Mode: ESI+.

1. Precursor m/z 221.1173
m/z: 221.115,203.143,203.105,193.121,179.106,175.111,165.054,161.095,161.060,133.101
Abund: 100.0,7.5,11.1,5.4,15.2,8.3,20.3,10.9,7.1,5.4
label: precursor,-,C13H15O2+ loss of H2O,C12H17O2+ loss of CO,C11H15O2+ loss of C2H2O,C12H15O+ loss of CH2O2,C9H9O3+ loss of C4H8,C11H13O+ loss of C2H4O2,C10H9O2+ loss of C3H8O,C10H13+ loss of C3H4O3
Interpretation: Ion formula C13H17O3+; adduct and structure open. Elutes at 155 s.

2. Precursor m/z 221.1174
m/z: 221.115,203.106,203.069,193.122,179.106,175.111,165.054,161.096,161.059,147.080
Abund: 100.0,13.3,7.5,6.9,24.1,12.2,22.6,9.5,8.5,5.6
label: precursor,C13H15O2+ loss of H2O,-,C12H17O2+ loss of CO,C11H15O2+ loss of C2H2O,C12H15O+ loss of CH2O2,C9H9O3+ loss of C4H8,C11H13O+ loss of C2H4O2,C10H9O2+ loss of C3H8O,C10H11O+ loss of C3H6O2
Interpretation: Ion formula C13H17O3+; adduct and structure open. Elutes at 169 s.

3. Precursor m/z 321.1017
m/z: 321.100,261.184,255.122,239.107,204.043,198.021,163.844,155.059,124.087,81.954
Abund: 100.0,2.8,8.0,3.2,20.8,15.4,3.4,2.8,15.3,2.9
label: precursor,-,C14H15N4O+ loss of H2O2S,C11H17N3OS+•,C6H10N3O3S+,C8H8NO3S+ (piece *S(=O)(=O)c1ccc(NC(C)=O)cc1),-,-,C6H10N3+ (piece *Nc1nc(C)cc(C)n1),-
Interpretation: [M+H]+ of C14H16N4O3S: N4-Acetylsulfamethazine, CC(=O)Nc1ccc(S(=O)(=O)Nc2nc(C)cc(C)n2)cc1. Class: Benzene and substituted derivatives. Elutes at 224 s.
Candidates for C14H16N4O3S [M+H]+, with the chance of each: N4-Acetylsulfamethazine, CC(=O)Nc1ccc(S(=O)(=O)Nc2nc(C)cc(C)n2)cc1: 0.95 | something else: 0.05

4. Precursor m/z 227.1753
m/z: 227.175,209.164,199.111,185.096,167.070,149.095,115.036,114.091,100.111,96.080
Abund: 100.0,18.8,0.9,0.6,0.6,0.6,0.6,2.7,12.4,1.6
label: precursor,C12H21N2O+ loss of H2O,-,-,-,-,-,C6H12NO+,C6H14N+,C6H10N+
Interpretation: Ion formula C12H23N2O2+; adduct and structure open. Elutes at 136 s.

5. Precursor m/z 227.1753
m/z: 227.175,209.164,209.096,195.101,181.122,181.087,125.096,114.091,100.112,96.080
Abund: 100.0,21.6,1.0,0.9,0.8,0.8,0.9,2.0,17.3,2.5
label: precursor,C12H21N2O+ loss of H2O,-,-,-,-,C8H13O+,C6H12NO+,C6H14N+,C6H10N+
Interpretation: Ion formula C12H23N2O2+; adduct and structure open. Elutes at 164 s.

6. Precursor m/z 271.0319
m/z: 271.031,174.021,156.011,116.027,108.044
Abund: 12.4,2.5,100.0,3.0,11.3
label: precursor,-,C6H6NO2S+ (piece *S(=O)(=O)c1ccc(N)cc1),-,C6H6NO+
Interpretation: [M+H]+ of C9H10N4O2S2: sulfamethizole, Cc1nnc(NS(=O)(=O)c2ccc(N)cc2)s1. Class: Benzene and substituted derivatives. Elutes at 224 s.
Candidates for C9H10N4O2S2 [M+H]+, with the chance of each: sulfamethizole, Cc1nnc(NS(=O)(=O)c2ccc(N)cc2)s1: 0.93 | something else: 0.07

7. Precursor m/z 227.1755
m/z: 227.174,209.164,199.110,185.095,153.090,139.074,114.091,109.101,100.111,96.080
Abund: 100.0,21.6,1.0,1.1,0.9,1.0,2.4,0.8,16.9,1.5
label: precursor,C12H21N2O+ loss of H2O,-,-,C9H13O2+ loss of C3H10N2,C8H11O2+ loss of C4H12N2,C6H12NO+,-,C6H14N+,C6H10N+
Interpretation: Ion formula C12H23N2O2+; adduct and structure open. Elutes at 189 s.

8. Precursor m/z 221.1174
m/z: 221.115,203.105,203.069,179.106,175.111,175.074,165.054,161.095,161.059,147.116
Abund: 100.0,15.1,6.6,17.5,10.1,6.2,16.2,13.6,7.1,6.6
label: precursor,C13H15O2+ loss of H2O,-,C11H15O2+ loss of C2H2O,C12H15O+ loss of CH2O2,C11H11O2+ loss of C2H6O,C9H9O3+ loss of C4H8,C11H13O+ loss of C2H4O2,C10H9O2+ loss of C3H8O,C11H15+ loss of C2H2O3
Interpretation: Ion formula C13H17O3+; adduct and structure open. Elutes at 171 s.

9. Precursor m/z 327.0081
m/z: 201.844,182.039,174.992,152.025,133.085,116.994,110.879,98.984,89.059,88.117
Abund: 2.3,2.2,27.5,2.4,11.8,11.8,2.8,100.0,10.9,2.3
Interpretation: Ion formula C9H19Cl3O4P+; adduct and structure open. Class: Organic phosphoric acids and derivatives. Elutes at 151 s.
Candidates for C9H18Cl3O4P [M+H]+, with the chance of each: Tris(1-chloro-2-propyl)phosphate, CC(CCl)OP(=O)(OC(C)CCl)OC(C)CCl: 0.28 | bis(1-chloropropan-2-yl) 2-chloropropyl phosphate, CC(Cl)COP(=O)(OC(C)CCl)OC(C)CCl: 0.05 | Tris(2-chloropropyl) phosphate, CC(Cl)COP(=O)(OCC(C)Cl)OCC(C)Cl: 0.04 | something else: 0.63

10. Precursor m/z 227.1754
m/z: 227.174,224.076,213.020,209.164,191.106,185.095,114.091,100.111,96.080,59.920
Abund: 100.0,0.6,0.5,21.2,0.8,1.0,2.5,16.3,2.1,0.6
label: precursor,-,-,C12H21N2O+ loss of H2O,-,-,C6H12NO+,C6H14N+,C6H10N+,-
Interpretation: Ion formula C12H23N2O2+; adduct and structure open. Elutes at 202 s.

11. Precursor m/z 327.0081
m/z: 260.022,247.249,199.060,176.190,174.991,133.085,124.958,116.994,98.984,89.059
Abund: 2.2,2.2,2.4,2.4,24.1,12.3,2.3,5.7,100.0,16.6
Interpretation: Ion formula C9H19Cl3O4P+; adduct and structure open. Elutes at 146 s.
Candidates for C9H18Cl3O4P [M+H]+, with the chance of each: Tris(1-chloro-2-propyl)phosphate, CC(CCl)OP(=O)(OC(C)CCl)OC(C)CCl: 0.28 | bis(1-chloropropan-2-yl) 2-chloropropyl phosphate, CC(Cl)COP(=O)(OC(C)CCl)OC(C)CCl: 0.05 | Tris(2-chloropropyl) phosphate, CC(Cl)COP(=O)(OCC(C)Cl)OCC(C)Cl: 0.04 | something else: 0.63

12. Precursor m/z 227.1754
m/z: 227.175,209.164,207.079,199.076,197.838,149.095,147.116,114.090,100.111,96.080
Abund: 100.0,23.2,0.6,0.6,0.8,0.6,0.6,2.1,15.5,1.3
label: precursor,C12H21N2O+ loss of H2O,-,-,-,-,-,C6H12NO+,C6H14N+,C6H10N+
Interpretation: Ion formula C12H23N2O2+; adduct and structure open. Elutes at 203 s.

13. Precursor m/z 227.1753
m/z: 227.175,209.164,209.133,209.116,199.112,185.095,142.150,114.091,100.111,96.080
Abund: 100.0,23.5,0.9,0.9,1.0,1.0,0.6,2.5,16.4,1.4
label: precursor,C12H21N2O+ loss of H2O,-,-,-,-,-,C6H12NO+,C6H14N+,C6H10N+
Interpretation: Ion formula C12H23N2O2+; adduct and structure open. Elutes at 230 s.

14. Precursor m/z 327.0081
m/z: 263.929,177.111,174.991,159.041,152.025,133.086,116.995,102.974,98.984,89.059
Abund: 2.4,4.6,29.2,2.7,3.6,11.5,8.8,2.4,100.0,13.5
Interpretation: Ion formula C9H19Cl3O4P+; adduct and structure open. Class: Organic phosphoric acids and derivatives. Elutes at 153 s.
Candidates for C9H18Cl3O4P [M+H]+, with the chance of each: Tris(1-chloro-2-propyl)phosphate, CC(CCl)OP(=O)(OC(C)CCl)OC(C)CCl: 0.28 | bis(1-chloropropan-2-yl) 2-chloropropyl phosphate, CC(Cl)COP(=O)(OC(C)CCl)OC(C)CCl: 0.05 | Tris(2-chloropropyl) phosphate, CC(Cl)COP(=O)(OCC(C)Cl)OCC(C)Cl: 0.04 | something else: 0.63

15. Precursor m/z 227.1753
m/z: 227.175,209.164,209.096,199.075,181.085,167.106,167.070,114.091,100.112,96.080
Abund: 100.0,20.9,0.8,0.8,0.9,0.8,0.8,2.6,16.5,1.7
label: precursor,C12H21N2O+ loss of H2O,-,-,-,C10H15O2+ loss of C2H8N2,-,C6H12NO+,C6H14N+,C6H10N+
Interpretation: C12H23N2O2+; most likely C12H22N2O2 as [M+H]+. No structure assigned. Elutes at 149 s.
Candidates for C12H22N2O2 [M+H]+, with the chance of each: 1,8-diazacyclotetradeca-7,14-diene-7,14-diol, OC1=NCCCCCC(O)=NCCCCC1: 0.24 | 1,8-diazacyclotetradecane-2,7-dione, O=C1CCCCC(=O)NCCCCCCN1: 0.11 | 6-(3,4,5,6-tetrahydro-2H-azepin-7-ylamino)hexanoic acid, O=C(O)CCCCCNC1=NCCCCC1: 0.06 | something else: 0.59

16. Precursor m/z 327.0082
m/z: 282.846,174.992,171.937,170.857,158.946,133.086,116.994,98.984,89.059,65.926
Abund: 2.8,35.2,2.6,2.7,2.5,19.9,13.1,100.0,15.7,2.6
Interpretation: Ion formula C9H19Cl3O4P+; adduct and structure open. Elutes at 174 s.
Candidates for C9H18Cl3O4P [M+H]+, with the chance of each: Tris(1-chloro-2-propyl)phosphate, CC(CCl)OP(=O)(OC(C)CCl)OC(C)CCl: 0.28 | bis(1-chloropropan-2-yl) 2-chloropropyl phosphate, CC(Cl)COP(=O)(OC(C)CCl)OC(C)CCl: 0.05 | Tris(2-chloropropyl) phosphate, CC(Cl)COP(=O)(OCC(C)Cl)OCC(C)Cl: 0.04 | something else: 0.63

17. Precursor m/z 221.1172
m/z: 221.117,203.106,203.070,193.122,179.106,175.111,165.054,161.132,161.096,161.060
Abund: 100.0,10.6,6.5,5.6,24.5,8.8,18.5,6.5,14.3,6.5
label: precursor,C13H15O2+ loss of H2O,-,C12H17O2+ loss of CO,C11H15O2+ loss of C2H2O,C12H15O+ loss of CH2O2,C9H9O3+ loss of C4H8,-,C11H13O+ loss of C2H4O2,C10H9O2+ loss of C3H8O
Interpretation: Ion formula C13H17O3+; adduct and structure open. Elutes at 144 s.

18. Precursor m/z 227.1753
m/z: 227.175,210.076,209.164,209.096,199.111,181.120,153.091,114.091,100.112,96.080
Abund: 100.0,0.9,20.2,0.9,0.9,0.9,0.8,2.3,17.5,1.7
label: precursor,-,C12H21N2O+ loss of H2O,-,-,-,-,C6H12NO+,C6H14N+,C6H10N+
Interpretation: Ion formula C12H23N2O2+; adduct and structure open. Elutes at 234 s.

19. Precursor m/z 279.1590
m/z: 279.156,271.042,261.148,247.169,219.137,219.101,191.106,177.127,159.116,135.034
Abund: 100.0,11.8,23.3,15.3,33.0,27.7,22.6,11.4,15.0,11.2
label: precursor,-,C16H21O3+ loss of H2O,-,C14H19O2+ loss of C2H4O2,C13H15O3+ loss of C3H8O,C12H15O2+ loss of C4H8O2,C12H17O+,C12H15+,-
Interpretation: Ion formula C16H23O4+; adduct and structure open. Elutes at 157 s.

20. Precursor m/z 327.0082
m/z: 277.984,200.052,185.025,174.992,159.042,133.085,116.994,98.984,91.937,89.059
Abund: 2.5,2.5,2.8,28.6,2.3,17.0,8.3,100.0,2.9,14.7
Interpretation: Ion formula C9H19Cl3O4P+; adduct and structure open. Class: Organic phosphoric acids and derivatives. Elutes at 175 s.
Candidates for C9H18Cl3O4P [M+H]+, with the chance of each: Tris(1-chloro-2-propyl)phosphate, CC(CCl)OP(=O)(OC(C)CCl)OC(C)CCl: 0.28 | bis(1-chloropropan-2-yl) 2-chloropropyl phosphate, CC(Cl)COP(=O)(OC(C)CCl)OC(C)CCl: 0.05 | Tris(2-chloropropyl) phosphate, CC(Cl)COP(=O)(OCC(C)Cl)OCC(C)Cl: 0.04 | something else: 0.63

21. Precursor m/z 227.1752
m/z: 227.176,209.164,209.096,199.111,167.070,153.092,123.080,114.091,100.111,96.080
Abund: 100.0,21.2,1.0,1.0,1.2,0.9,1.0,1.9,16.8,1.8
label: precursor,C12H21N2O+ loss of H2O,-,-,-,-,C8H11O+,C6H12NO+,C6H14N+,C6H10N+
Interpretation: Ion formula C12H23N2O2+; adduct and structure open. Elutes at 138 s.

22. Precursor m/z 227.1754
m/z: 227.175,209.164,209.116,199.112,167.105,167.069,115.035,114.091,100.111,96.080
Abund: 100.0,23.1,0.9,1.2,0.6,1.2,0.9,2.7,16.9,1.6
label: precursor,C12H21N2O+ loss of H2O,-,-,-,-,-,C6H12NO+,C6H14N+,C6H10N+
Interpretation: Ion formula C12H23N2O2+; adduct and structure open. Elutes at 162 s.

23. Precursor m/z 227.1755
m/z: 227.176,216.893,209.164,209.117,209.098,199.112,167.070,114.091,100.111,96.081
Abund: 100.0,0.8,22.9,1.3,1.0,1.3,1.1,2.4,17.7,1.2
label: precursor,-,C12H21N2O+ loss of H2O,-,-,-,-,C6H12NO+,C6H14N+,C6H10N+
Interpretation: C12H23N2O2+; most likely C12H22N2O2 as [M+H]+. No structure assigned. Elutes at 151 s.
Candidates for C12H22N2O2 [M+H]+, with the chance of each: 1,8-diazacyclotetradeca-7,14-diene-7,14-diol, OC1=NCCCCCC(O)=NCCCCC1: 0.24 | 1,8-diazacyclotetradecane-2,7-dione, O=C1CCCCC(=O)NCCCCCCN1: 0.11 | 6-(3,4,5,6-tetrahydro-2H-azepin-7-ylamino)hexanoic acid, O=C(O)CCCCCNC1=NCCCCC1: 0.06 | something else: 0.59

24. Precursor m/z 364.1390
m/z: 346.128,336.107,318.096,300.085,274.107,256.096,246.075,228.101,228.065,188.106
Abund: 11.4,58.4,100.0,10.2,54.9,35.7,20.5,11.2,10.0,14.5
label: C18H20NO6+ loss of H2O,C16H18NO7+ loss of C2H4,C16H16NO6+ loss of C2H6O,C16H14NO5+ loss of C2H8O2,C15H16NO4+ loss of C3H6O3,C15H14NO3+,C13H12NO4+,C14H14NO2+,C13H10NO3+,C12H14NO+
Interpretation: C18H22NO7+; most likely C18H21NO7 as [M+H]+. No structure assigned. Elutes at 208 s.

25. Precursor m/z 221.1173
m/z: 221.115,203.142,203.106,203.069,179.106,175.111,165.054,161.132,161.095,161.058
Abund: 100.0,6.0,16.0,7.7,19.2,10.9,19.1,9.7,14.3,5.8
label: precursor,-,C13H15O2+ loss of H2O,-,C11H15O2+ loss of C2H2O,C12H15O+ loss of CH2O2,C9H9O3+ loss of C4H8,-,C11H13O+ loss of C2H4O2,C10H9O2+ loss of C3H8O
Interpretation: Ion formula C13H17O3+; adduct and structure open. Elutes at 159 s.

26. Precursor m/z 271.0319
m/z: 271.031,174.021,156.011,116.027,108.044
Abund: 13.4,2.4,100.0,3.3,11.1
label: precursor,-,C6H6NO2S+ (piece *S(=O)(=O)c1ccc(N)cc1),-,C6H6NO+
Interpretation: [M+H]+ of C9H10N4O2S2: sulfamethizole, Cc1nnc(NS(=O)(=O)c2ccc(N)cc2)s1. Class: Benzene and substituted derivatives. Elutes at 226 s.
Candidates for C9H10N4O2S2 [M+H]+, with the chance of each: sulfamethizole, Cc1nnc(NS(=O)(=O)c2ccc(N)cc2)s1: 0.93 | something else: 0.07

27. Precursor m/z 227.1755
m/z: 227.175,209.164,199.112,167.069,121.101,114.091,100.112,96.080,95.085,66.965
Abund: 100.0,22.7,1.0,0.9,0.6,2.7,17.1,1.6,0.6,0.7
label: precursor,C12H21N2O+ loss of H2O,-,-,-,C6H12NO+,C6H14N+,C6H10N+,-,-
Interpretation: Ion formula C12H23N2O2+; adduct and structure open. Elutes at 190 s.

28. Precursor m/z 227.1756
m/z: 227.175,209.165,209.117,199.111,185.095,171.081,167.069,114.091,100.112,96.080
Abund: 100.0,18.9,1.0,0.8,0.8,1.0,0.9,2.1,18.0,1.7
label: precursor,C12H21N2O+ loss of H2O,-,-,-,-,-,C6H12NO+,C6H14N+,C6H10N+
Interpretation: Ion formula C12H23N2O2+; adduct and structure open. Elutes at 177 s.

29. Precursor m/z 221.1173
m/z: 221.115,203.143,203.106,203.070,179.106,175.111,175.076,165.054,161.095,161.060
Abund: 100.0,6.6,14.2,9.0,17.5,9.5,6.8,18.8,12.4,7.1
label: precursor,-,C13H15O2+ loss of H2O,-,C11H15O2+ loss of C2H2O,C12H15O+ loss of CH2O2,-,C9H9O3+ loss of C4H8,C11H13O+ loss of C2H4O2,-
Interpretation: Ion formula C13H17O3+; adduct and structure open. Elutes at 183 s.

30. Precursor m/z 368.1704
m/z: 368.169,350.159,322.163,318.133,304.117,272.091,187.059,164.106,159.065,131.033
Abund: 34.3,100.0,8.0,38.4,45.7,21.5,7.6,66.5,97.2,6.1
label: precursor,C18H24NO6+ loss of H2O,C17H24NO5+ loss of CH2O2,C17H20NO5+ loss of CH6O2,C16H18NO5+ loss of C2H8O2,C15H14NO4+ loss of C3H12O3,C8H11O5+,C10H14NO+,C7H11O4+,C5H7O4+
Interpretation: C18H26NO7+; most likely C18H25NO7 as [M+H]+. No structure assigned. Elutes at 184 s.

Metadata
Mass spectrometer: LTQ Orbitrap Elite
Run type: pooled QC
Dataset: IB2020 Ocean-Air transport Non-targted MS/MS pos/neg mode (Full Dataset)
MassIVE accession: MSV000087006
